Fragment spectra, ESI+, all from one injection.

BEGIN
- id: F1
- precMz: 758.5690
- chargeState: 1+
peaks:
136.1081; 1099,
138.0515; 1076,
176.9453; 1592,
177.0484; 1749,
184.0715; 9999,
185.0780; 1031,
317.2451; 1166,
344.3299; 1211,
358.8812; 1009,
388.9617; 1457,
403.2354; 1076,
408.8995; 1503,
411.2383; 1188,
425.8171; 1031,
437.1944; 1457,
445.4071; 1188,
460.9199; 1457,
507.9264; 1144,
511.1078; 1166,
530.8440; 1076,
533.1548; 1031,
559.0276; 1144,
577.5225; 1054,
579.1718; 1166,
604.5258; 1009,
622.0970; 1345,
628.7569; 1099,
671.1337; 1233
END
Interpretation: Level 3: PC 34:2 | C42H80NO8P | [M+H]+. Elutes at 6.2 min.
Peak formulas, by exact mass: 604.5258 C38H70NO4+; 403.2354 C24H36O3P+; 344.3299 C24H42N+; 317.2451 C21H33O2+

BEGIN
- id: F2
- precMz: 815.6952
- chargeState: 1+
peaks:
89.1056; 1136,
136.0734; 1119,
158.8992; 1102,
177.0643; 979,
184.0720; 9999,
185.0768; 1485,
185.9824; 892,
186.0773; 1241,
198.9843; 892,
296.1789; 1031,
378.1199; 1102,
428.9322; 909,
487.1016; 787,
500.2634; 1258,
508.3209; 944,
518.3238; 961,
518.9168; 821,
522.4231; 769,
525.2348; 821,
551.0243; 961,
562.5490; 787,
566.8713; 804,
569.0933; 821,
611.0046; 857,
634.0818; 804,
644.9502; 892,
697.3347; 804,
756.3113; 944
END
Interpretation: SM 42:1;O2, C47H95N2O6P, [M+H]+; sphingomyelin by its class-specific fragments. Elutes at 6.6 min.
Peak formulas, by exact mass: 522.4231 C28H61NO5P+; 177.0643 C9H9N2O2+; 89.1056 C4H13N2+

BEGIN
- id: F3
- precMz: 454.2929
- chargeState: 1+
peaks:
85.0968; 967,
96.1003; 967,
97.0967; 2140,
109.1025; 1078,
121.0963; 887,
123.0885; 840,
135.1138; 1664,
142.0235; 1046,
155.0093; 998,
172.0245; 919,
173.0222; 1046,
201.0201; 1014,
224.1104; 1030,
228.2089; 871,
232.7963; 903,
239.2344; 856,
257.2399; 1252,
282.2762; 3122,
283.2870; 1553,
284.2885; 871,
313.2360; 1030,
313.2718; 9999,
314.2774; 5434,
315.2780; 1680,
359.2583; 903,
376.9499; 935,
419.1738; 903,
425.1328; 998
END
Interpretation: Level 3: LPE 16:0 | C21H44NO7P | [M+H]+. Elutes at 6.7 min.
Peak formulas, by exact mass: 313.2718 C19H37O3+; 313.2360 C18H33O4+; 282.2762 C18H36NO+; 239.2344 C16H31O+; 155.0093 C3H8O5P+

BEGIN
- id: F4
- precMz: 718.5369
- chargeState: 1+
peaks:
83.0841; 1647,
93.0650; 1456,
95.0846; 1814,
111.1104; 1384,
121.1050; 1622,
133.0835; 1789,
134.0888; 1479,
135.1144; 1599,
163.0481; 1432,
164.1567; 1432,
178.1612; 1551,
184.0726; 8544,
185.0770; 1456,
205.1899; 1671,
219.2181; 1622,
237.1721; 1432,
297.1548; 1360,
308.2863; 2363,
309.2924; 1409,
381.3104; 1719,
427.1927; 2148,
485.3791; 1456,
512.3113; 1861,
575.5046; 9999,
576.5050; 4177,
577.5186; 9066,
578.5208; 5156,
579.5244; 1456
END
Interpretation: Composition C39H77NO8P+; not identified further. Likely class: Glycerophospholipids. Estimated probability 0.96. Elutes at 7.5 min.
Peak formulas, by exact mass: 578.5208 C33H73NO4P+; 577.5186 C37H69O4+; 575.5046 C37H67O4+; 381.3104 C20H46O4P+; 95.0846 C7H11+; 83.0841 C6H11+

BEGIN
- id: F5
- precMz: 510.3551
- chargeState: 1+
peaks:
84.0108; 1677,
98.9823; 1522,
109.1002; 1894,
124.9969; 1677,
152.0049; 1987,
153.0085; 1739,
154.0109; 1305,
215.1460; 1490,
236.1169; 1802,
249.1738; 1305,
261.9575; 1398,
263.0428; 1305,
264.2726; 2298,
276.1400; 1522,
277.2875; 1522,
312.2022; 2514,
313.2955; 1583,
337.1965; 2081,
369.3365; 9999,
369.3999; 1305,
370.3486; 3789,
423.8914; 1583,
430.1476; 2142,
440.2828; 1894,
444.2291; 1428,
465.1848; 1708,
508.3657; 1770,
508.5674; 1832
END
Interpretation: lysophosphatidylethanolamine; LPE 20:0; C25H52NO7P; [M+H]+. Elutes at 7.9 min.
Peak formulas, by exact mass: 369.3365 C23H45O3+; 277.2875 C20H37+; 109.1002 C8H13+

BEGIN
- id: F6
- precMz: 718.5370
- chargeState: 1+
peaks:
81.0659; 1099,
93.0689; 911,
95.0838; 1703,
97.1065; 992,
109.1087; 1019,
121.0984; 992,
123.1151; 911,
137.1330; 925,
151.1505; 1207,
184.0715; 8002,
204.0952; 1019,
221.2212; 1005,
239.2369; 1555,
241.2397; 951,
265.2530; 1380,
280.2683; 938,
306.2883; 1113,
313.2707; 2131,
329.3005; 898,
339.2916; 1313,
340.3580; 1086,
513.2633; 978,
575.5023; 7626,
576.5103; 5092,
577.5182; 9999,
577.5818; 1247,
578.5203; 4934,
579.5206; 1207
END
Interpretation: Composition C39H77NO8P+; not identified further. Likely class: Glycerophospholipids. Estimated probability 0.99. Elutes at 8.1 min.
Peak formulas, by exact mass: 577.5182 C37H69O4+; 576.5103 C33H71NO4P+; 575.5023 C37H67O4+; 340.3580 C22H46NO+; 313.2707 C19H37O3+; 265.2530 C18H33O+; 239.2369 C16H31O+; 137.1330 C10H17+; 123.1151 C9H15+; 93.0689 C7H9+

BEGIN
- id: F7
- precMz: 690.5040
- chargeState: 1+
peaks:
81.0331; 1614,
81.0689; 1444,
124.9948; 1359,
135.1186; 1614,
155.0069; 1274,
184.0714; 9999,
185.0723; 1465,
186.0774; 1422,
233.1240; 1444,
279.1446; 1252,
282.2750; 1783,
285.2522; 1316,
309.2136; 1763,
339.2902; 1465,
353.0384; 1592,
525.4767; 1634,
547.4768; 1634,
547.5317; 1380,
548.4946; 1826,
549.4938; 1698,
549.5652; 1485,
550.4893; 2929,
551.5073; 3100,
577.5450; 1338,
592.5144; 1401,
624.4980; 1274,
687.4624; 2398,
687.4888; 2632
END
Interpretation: [M+H]+ of PC 29:1, C37H72NO8P (rule-based lipid annotation). Sum composition; the individual chains are not resolved. Elutes at 9.4 min.
Peak formulas, by exact mass: 624.4980 C33H71NO7P+ (loss of C4H2O); 550.4893 C31H69NO4P+; 549.4938 C32H70O4P+; 339.2902 C21H39O3+; 81.0689 C6H9+; 81.0331 C5H5O+

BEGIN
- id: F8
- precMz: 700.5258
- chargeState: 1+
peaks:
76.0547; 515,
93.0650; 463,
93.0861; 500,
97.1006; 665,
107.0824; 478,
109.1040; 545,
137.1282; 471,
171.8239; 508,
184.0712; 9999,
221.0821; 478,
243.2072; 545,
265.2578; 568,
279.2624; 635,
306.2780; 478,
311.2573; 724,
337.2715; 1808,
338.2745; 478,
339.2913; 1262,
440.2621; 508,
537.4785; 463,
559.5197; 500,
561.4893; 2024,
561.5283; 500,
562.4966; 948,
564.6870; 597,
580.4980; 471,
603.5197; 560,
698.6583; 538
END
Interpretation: Best ion formula, uncertain: C39H75NO7P+. Likely class: Glycerophospholipids. Estimated probability 0.65. Elutes at 9.4 min.
Peak formulas, by exact mass: 562.4966 C32H69NO4P+; 561.4893 C36H65O4+; 559.5197 C34H72O3P+; 337.2715 C21H37O3+; 311.2573 C19H35O3+; 306.2780 C20H36NO+; 97.1006 C7H13+

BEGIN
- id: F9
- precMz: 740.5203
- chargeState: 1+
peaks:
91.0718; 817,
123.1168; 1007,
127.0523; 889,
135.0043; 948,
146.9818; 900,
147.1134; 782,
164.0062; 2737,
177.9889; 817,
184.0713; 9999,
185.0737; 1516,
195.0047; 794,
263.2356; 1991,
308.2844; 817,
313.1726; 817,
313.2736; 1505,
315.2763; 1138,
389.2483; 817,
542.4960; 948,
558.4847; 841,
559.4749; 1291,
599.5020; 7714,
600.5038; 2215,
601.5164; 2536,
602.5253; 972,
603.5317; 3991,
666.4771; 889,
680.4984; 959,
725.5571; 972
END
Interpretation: Composition C41H75NO8P+; not identified further. Likely class: Glycerophospholipids. Estimated probability 0.97. Elutes at 10.0 min.
Peak formulas, by exact mass: 680.4984 C39H71NO6P+ (loss of C2H4O2); 603.5317 C39H71O4+; 601.5164 C39H69O4+; 599.5020 C39H67O4+; 558.4847 C36H64NO3+; 389.2483 C27H33O2+; 313.2736 C19H37O3+; 263.2356 C18H31O+; 195.0047 C5H8O6P+; 177.9889 C4H5NO5P+; 127.0523 C3H12O3P+; 123.1168 C9H15+

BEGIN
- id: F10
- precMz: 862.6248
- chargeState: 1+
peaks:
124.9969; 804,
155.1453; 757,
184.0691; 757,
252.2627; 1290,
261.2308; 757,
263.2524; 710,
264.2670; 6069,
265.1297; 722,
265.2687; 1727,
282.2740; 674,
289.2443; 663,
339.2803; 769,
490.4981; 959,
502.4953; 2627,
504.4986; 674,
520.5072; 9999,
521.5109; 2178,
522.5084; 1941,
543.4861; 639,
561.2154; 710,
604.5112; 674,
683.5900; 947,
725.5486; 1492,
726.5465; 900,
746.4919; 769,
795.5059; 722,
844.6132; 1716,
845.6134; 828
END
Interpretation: Tentative: Hex2Cer 18:1;O2/16:0 (C46H87NO13, [M+H]+). Belongs to dihexosylceramide. Elutes at 10.4 min.
Peak formulas, by exact mass: 844.6132 C46H86NO12+ (loss of H2O); 520.5072 C34H66NO2+; 502.4953 C34H64NO+; 490.4981 C33H64NO+; 264.2670 C18H34N+

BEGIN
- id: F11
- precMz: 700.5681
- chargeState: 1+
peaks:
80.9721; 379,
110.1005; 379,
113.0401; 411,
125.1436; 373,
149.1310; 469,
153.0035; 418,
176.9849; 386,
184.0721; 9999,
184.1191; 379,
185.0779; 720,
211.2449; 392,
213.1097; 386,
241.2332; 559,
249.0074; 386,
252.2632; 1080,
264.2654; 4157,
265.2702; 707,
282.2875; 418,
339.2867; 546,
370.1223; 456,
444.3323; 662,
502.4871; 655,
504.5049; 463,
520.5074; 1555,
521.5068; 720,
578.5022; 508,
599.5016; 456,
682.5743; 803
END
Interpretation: Fragments are those of a hexosylceramide. Mass fits HexCer 18:1;O2/16:0, C40H77NO8, as [M+H]+. Elutes at 10.9 min.
Peak formulas, by exact mass: 599.5016 C39H67O4+; 578.5022 C32H68NO7+; 521.5068 C38H65+; 520.5074 C34H66NO2+; 444.3323 C24H46NO6+; 339.2867 C21H39O3+; 264.2654 C18H34N+; 153.0035 C3H5O7+; 149.1310 C11H17+

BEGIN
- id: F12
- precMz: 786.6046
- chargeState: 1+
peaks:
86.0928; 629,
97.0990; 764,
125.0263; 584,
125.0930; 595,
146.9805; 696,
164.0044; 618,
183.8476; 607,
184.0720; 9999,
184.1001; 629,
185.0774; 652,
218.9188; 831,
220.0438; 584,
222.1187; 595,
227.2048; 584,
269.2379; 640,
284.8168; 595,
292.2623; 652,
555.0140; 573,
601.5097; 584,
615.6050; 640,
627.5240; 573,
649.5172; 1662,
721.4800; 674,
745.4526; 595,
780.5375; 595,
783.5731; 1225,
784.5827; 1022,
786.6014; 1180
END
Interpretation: Composition C44H85NO8P+; not identified further. Likely class: Glycerophospholipids. Estimated probability 0.97. Elutes at 11.6 min.
Peak formulas, by exact mass: 786.6014 C44H85NO8P+ (precursor); 615.6050 C42H79O2+; 292.2623 C19H34NO+

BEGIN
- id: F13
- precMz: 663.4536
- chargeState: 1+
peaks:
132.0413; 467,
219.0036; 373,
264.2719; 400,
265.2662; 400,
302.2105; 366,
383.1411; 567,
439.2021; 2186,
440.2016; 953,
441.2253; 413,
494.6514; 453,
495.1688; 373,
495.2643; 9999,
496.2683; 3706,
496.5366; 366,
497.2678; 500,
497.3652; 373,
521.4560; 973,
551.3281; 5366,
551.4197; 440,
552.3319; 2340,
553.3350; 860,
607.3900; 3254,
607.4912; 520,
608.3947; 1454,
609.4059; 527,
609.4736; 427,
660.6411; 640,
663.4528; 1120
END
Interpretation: C42H63O4P, [M+H]+: Tris(2,4-di-tert-butylphenyl)phosphate or an isomer (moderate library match). CC(C)(C)c1ccc(OP(=O)(Oc2ccc(C(C)(C)C)cc2C(C)(C)C)Oc2ccc(C(C)(C)C)cc2C(C)(C)C)c(C(C)(C)C)c1. Belongs to Organic acids and derivatives / Organic phosphoric acids and derivatives. Elutes at 13.1 min.
Peak formulas, by exact mass: 663.4528 C42H64O4P+ (precursor); 607.3900 C38H56O4P+ (loss of C4H8); 551.3281 C34H48O4P+; 495.2643 C30H40O4P+; 439.2021 C26H32O4P+; 383.1411 C22H24O4P+

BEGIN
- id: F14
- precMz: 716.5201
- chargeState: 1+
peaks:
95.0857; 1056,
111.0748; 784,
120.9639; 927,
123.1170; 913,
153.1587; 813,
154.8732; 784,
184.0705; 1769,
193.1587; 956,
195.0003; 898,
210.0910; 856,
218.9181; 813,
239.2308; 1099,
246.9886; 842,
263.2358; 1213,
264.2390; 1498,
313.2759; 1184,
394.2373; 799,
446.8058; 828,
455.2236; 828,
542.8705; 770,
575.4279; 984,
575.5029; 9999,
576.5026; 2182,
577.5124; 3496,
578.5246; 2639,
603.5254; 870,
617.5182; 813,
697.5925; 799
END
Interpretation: Composition C39H75NO8P+; not identified further. Likely class: Glycerophospholipids. Estimated probability 0.98. Elutes at 13.1 min.
Peak formulas, by exact mass: 575.5029 C37H67O4+; 394.2373 C18H37NO6P+; 263.2358 C18H31O+; 210.0910 C14H12NO+; 193.1587 C13H21O+; 123.1170 C9H15+; 95.0857 C7H11+

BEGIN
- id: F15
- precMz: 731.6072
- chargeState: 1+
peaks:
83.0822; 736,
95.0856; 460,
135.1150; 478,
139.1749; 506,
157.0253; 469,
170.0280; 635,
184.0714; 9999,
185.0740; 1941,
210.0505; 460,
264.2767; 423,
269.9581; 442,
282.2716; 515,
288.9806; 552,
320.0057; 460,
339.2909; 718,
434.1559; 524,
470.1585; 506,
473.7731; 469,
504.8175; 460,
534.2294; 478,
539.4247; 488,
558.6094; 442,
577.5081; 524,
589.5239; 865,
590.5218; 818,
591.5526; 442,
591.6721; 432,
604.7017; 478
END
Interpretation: sphingomyelin; SM 36:1;O2; C41H83N2O6P; [M+H]+. Elutes at 13.3 min.
Peak formulas, by exact mass: 591.5526 C34H76N2O3P+; 590.5218 C34H73NO4P+; 210.0505 C6H13NO5P+; 157.0253 C3H10O5P+; 135.1150 C10H15+; 95.0856 C7H11+

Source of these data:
Source given for the study: Homo sapiens
Instrument: maXis
Preparation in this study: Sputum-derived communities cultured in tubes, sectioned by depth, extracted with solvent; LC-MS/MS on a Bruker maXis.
Material: sputum culture section
Treatment: untreated
Project: 3D WinCF Tubes
Tags: cystic fibrosis
Accession: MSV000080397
